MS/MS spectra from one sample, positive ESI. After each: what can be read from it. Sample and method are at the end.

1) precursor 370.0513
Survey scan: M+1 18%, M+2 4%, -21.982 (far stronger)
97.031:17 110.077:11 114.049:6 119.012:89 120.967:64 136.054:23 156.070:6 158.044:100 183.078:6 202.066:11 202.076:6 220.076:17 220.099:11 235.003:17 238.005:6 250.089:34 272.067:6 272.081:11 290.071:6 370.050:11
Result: C10H14N5O7P, [M+Na]+: adenosine 5'-monophosphate or an isomer (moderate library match). n1(C2OC(COP(=O)(O)O)C(O)C2O)cnc2c(N)ncnc21. RT = 7.5 min.
Peak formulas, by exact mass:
120.967 C2H2O4P+
250.089 C8H13N5NaO3+
370.050 C10H14N5NaO7P+ (precursor)

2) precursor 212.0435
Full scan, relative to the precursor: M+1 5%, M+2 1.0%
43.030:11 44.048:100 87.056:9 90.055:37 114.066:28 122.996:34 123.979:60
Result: Putatively Phosphocreatine (C4H10N3O5P, [M+H]+): CN(CC(=O)O)C(N)=NP(=O)(O)O A positional isomer or stereoisomer could give the same spectrum. RT = 7.6 min.
Peak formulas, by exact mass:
44.048 C2H6N+
87.056 C3H7N2O+
90.055 C3H8NO2+
114.066 C4H8N3O+
123.979 CH3NO4P+

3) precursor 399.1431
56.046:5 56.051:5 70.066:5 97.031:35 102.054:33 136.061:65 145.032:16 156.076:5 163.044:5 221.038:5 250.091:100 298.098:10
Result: [M+H]+ of S-adenosyl-L-methionine (C15H22N6O5S); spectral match. C[S+](CCC(N)C(=O)[O-])CC1OC(n2cnc3c(N)ncnc32)C(O)C1O A positional isomer or stereoisomer could give the same spectrum. Class: Nucleosides, nucleotides, and analogues > 5-deoxyribonucleosides. RT = 7.4 min.
Peak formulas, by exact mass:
56.051 C3H6N+
102.054 C4H8NO2+
145.032 C6H9O2S+
298.098 C11H16N5O3S+

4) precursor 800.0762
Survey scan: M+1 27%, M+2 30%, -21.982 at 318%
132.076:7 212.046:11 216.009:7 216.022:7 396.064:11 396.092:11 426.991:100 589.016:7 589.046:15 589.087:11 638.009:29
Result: Not annotated. RT = 7.5 min

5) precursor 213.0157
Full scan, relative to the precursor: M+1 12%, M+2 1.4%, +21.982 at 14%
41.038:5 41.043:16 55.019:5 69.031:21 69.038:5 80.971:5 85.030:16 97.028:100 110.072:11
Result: The ion is C5H10O7P+. Confidence 0.99. RT = 7.2 min.
Possible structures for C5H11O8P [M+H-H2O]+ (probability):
Ribulose 5-phosphate, O=C(CO)C(O)C(O)COP(=O)(O)O, p=0.30
Ribose 5-phosphate, O=P(O)(O)OCC1OC(O)C(O)C1O, p=0.25
other, p=0.45
Peak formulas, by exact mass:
41.038 C3H5+
97.028 C5H5O2+

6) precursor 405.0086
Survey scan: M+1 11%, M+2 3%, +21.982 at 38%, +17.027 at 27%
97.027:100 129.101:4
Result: Putatively Uridine 5'-diphosphate (C9H14N2O12P2, [M+H]+): O=c1ccn(C2OC(COP(=O)(O)OP(=O)(O)O)C(O)C2O)c(=O)[nH]1 No standard was run, so an isomer is possible. RT = 7.3 min.
Peak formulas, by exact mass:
97.027 C5H5O2+

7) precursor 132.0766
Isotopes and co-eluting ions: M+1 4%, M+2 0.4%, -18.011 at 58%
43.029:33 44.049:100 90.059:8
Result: The ion is C4H10N3O2+. Likely class: Carboxylic acids and derivatives. Confidence 0.99. RT = 7.6 min.
Peak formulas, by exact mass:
44.049 C2H6N+

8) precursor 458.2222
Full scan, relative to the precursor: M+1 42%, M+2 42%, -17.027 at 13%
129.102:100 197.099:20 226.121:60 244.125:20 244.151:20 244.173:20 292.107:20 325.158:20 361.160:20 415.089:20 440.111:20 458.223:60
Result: No annotation. RT = 7.2 min

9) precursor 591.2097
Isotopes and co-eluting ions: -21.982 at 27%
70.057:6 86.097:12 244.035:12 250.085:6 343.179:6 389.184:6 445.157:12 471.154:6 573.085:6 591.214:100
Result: C22H32N8NaO10+; most likely C11H16N4O5 as [2M+Na]+. No structure assigned. Likely class: Carboxylic acids and derivatives. Another ion of the same compound would help confirm this. Confidence 0.93. RT = 7.4 min.
Peak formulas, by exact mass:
86.097 C5H12N+
591.214 C22H32N8NaO10+ (precursor)

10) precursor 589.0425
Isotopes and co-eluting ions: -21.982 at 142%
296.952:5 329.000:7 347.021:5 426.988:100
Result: Neutral formula C15H24N2O17P2 ([M+Na]+); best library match Uridine diphosphate glucose, SMILES O=c1ccn(C2OC(COP(=O)(O)OP(=O)(O)OC3OC(CO)C(O)C(O)C3O)C(O)C2O)c(=O)[nH]1. Regioisomers cannot be ruled out by MS2. (Nucleosides, nucleotides, and analogues > Pyrimidine nucleotides). RT = 7.5 min

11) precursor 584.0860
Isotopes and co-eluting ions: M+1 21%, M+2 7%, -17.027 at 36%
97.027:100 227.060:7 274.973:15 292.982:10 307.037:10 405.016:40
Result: Putatively Uridine diphosphate glucose (C15H24N2O17P2, [M+NH4]+): O=c1ccn(C2OC(COP(=O)(O)OP(=O)(O)OC3OC(CO)C(O)C(O)C3O)C(O)C2O)c(=O)[nH]1 No standard was run, so an isomer is possible. Class: Nucleosides, nucleotides, and analogues / Pyrimidine nucleotides. RT = 7.6 min

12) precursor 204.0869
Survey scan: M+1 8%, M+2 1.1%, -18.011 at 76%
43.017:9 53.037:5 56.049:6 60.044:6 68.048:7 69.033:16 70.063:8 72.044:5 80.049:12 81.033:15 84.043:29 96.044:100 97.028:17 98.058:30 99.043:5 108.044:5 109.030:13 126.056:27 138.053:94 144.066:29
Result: The ion is C8H14NO5+. Confidence 1.00. RT = 7.3 min.
Peak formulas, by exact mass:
43.017 C2H3O+
53.037 C4H5+
56.049 C3H6N+
60.044 C2H6NO+
68.048 C4H6N+
69.033 C4H5O+
72.044 C3H6NO+
80.049 C5H6N+
81.033 C5H5O+
84.043 C4H6NO+
96.044 C5H6NO+
97.028 C5H5O2+
99.043 C5H7O2+
108.044 C6H6NO+
144.066 C6H10NO3+

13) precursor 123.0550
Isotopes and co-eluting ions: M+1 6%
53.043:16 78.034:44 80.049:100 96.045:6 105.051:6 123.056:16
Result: C6H6N2O, seen as [M+H]+. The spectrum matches Nicotinamide, NC(=O)c1cccnc1 (MSI level 2). Class: Organoheterocyclic compounds / Pyridines and derivatives. RT = 7.3 min.
Peak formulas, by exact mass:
78.034 C5H4N+
80.049 C5H6N+
96.045 C5H6NO+
123.056 C6H7N2O+ (precursor)

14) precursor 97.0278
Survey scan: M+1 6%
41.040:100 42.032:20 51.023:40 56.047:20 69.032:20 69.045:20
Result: Ion formula probably C5H5O2+. Possibly formed in the source. Confidence 0.70. RT = 7.1 min.
Peak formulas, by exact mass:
41.040 C3H5+
51.023 C4H3+
69.032 C4H5O+

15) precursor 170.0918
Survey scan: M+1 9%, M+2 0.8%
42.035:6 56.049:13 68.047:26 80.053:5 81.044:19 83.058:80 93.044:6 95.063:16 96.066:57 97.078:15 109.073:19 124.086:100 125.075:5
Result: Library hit: 1-Methyl-L-histidine; C7H11N3O2; [M+H]+; Cn1cnc(CC(N)C(=O)O)c1. The isomer 3-methylhistidine (Cn1cncc1CC(N)C(=O)O) fits about as well. Belongs to Carboxylic acids and derivatives. RT = 7.4 min.
Peak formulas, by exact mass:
42.035 C2H4N+
56.049 C3H6N+
81.044 C4H5N2+
93.044 C5H5N2+
124.086 C6H10N3+

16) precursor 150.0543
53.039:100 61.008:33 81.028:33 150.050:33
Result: The ion is C8H8NO2+. Another ion of the same compound would help confirm this. Confidence 0.93. RT = 7.4 min.
Peak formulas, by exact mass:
53.039 C4H5+

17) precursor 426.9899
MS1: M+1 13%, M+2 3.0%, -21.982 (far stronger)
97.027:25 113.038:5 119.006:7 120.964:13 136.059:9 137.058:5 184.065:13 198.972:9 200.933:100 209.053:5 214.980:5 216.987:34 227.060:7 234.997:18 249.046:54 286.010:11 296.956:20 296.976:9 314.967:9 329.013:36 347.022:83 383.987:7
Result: Level 2: Uridine 5'-diphosphate | C9H14N2O12P2 | [M+Na]+ | O=c1ccn(C2OC(COP(=O)(O)OP(=O)(O)O)C(O)C2O)c(=O)[nH]1. Belongs to Nucleosides, nucleotides, and analogues / Pyrimidine nucleotides. RT = 7.6 min.
Peak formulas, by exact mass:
200.933 C2H3O7P2+
209.053 C7H10N2NaO4+
296.956 C7H7O9P2+
329.013 C9H11N2NaO8P+
347.022 C9H13N2NaO9P+
383.987 C8H13NNaO11P2+

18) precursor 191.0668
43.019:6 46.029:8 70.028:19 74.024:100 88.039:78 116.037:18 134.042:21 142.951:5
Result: C6H11N2O5+; most likely C6H10N2O5 as [M+H]+. No structure assigned. Confidence 0.99. RT = 7.5 min.
Possible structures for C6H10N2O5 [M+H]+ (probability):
Glycyl-dl-aspartic acid, NCC(=O)NC(CC(=O)O)C(=O)O, p=0.23
2-amino-4-(2-aminoacetyl)oxy-4-oxobutanoic acid, NCC(=O)OC(=O)CC(N)C(=O)O, p=0.10
other, p=0.67
Peak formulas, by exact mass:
46.029 CH4NO+
70.028 C3H4NO+
74.024 C2H4NO2+
88.039 C3H6NO2+

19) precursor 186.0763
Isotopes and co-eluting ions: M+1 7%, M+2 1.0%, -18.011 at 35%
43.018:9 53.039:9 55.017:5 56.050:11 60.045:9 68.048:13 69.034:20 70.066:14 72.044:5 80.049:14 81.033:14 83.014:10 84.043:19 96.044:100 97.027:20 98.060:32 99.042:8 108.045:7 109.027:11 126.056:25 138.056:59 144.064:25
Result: The ion is C8H12NO4+. Confidence 1.00. RT = 7.3 min.
Peak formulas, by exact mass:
43.018 C2H3O+
53.039 C4H5+
55.017 C3H3O+
56.050 C3H6N+
60.045 C2H6NO+
68.048 C4H6N+
69.034 C4H5O+
70.066 C4H8N+
72.044 C3H6NO+
80.049 C5H6N+
81.033 C5H5O+
84.043 C4H6NO+
96.044 C5H6NO+
97.027 C5H5O2+
98.060 C5H8NO+
108.045 C6H6NO+
109.027 C6H5O2+
144.064 C6H10NO3+

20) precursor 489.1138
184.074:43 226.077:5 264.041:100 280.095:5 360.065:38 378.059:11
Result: Citicoline, C14H26N4O11P2, [M+H]+, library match (level 2). SMILES C[N+](C)(C)CCOP(=O)([O-])OP(=O)(O)OCC1OC(n2ccc(N)nc2=O)C(O)C1O Regioisomers cannot be ruled out by MS2. Compound class: Pyrimidine nucleotides. RT = 7.4 min

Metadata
Sample origin: Homo sapiens
Instrument: ABI Sciex 6600 TripleTOF
Material: Cultured cells
Genotype: wild type
Strain: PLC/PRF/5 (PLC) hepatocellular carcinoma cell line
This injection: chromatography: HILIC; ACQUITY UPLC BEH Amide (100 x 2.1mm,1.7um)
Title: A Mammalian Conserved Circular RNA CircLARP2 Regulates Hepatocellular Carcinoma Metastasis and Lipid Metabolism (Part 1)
